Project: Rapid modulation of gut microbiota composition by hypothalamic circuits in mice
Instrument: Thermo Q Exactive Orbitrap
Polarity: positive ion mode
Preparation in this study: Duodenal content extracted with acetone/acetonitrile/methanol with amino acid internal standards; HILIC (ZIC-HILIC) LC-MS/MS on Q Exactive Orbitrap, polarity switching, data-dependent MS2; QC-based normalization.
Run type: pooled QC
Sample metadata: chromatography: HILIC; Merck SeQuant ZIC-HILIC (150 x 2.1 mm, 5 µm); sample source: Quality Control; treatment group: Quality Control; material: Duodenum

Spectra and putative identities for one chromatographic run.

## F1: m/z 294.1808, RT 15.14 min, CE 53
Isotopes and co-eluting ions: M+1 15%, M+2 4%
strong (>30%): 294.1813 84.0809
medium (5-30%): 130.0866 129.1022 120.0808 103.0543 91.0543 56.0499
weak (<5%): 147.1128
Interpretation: Ion formula C15H24N3O3+; adduct and structure open. Likely class: Carboxylic acids and derivatives. (p = 1.00)

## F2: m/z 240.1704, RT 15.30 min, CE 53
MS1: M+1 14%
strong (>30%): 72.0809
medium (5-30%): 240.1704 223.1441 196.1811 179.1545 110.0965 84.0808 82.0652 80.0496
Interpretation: C12H22N3O2+; most likely C12H21N3O2 as [M+H]+. No structure assigned. Likely class: Pyrroles. (p = 0.98).
Possible structures for C12H21N3O2 [M+H]+ (probability): NCCCCNCCCn1cccc1C(=O)O (in silico), p=0.14; not listed, p=0.86

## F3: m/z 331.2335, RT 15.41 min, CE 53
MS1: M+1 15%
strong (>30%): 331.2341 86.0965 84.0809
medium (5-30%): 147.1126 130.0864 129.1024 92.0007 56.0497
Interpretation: C15H31N4O4+; most likely C15H30N4O4 as [M+H]+. No structure assigned. Likely class: Polypeptides. (p = 0.99)

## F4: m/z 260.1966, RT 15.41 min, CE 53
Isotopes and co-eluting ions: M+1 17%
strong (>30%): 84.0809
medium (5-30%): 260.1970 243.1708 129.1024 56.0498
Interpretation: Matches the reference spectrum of H-Lys-Leu-OH. Formula C12H25N3O3, ion [M+H]+, structure CC(C)CC(NC(=O)C(N)CCCCN)C(=O)O. Stereochemistry is not determined. Belongs to Organic acids and derivatives / Carboxylic acids and derivatives.

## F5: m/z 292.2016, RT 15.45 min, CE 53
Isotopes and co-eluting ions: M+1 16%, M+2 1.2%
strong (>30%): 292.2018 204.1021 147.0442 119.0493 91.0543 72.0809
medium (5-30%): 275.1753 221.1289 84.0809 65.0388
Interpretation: C16H26N3O2+; most likely C16H25N3O2 as [M+H]+. No structure assigned. (p = 0.95).
Possible structures for C16H25N3O2 [M+H]+ (probability): NCCCCNCCCNC(=O)C=Cc1ccc(O)cc1 (in silico), p=0.19; p-Coumaroyl spermidine, NCCCNCCCCNC(=O)C=Cc1ccc(O)cc1, p=0.13; not listed, p=0.68

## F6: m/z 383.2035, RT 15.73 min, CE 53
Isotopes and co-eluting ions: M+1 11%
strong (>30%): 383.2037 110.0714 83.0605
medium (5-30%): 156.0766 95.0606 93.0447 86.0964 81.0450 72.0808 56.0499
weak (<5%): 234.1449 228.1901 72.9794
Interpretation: C16H27N6O5+; most likely C16H26N6O5 as [M+H]+. No structure assigned. Likely class: Polypeptides. (p = 0.95)

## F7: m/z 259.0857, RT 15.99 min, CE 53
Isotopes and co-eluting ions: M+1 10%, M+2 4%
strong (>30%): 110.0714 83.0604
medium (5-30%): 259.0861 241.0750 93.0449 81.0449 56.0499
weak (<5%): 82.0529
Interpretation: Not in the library, but it fragments like Ser-His (NC(CO)C(=O)NC(Cc1cnc[nH]1)C(=O)O) offset by +15.9772 = +S -O. (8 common, 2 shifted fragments) Formula C9H14N4O3S, [M+H]+. Treat the relationship as a lead only.

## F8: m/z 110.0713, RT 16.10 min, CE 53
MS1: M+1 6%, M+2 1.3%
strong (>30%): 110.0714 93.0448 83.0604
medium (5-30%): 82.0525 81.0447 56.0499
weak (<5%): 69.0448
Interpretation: Fragments: 93.0448 C5H5N2+, 83.0604 C4H7N2+, 56.0499 C3H6N+. Ion formula C5H8N3+; adduct and structure open. Possibly formed in the source. (p = 1.00)
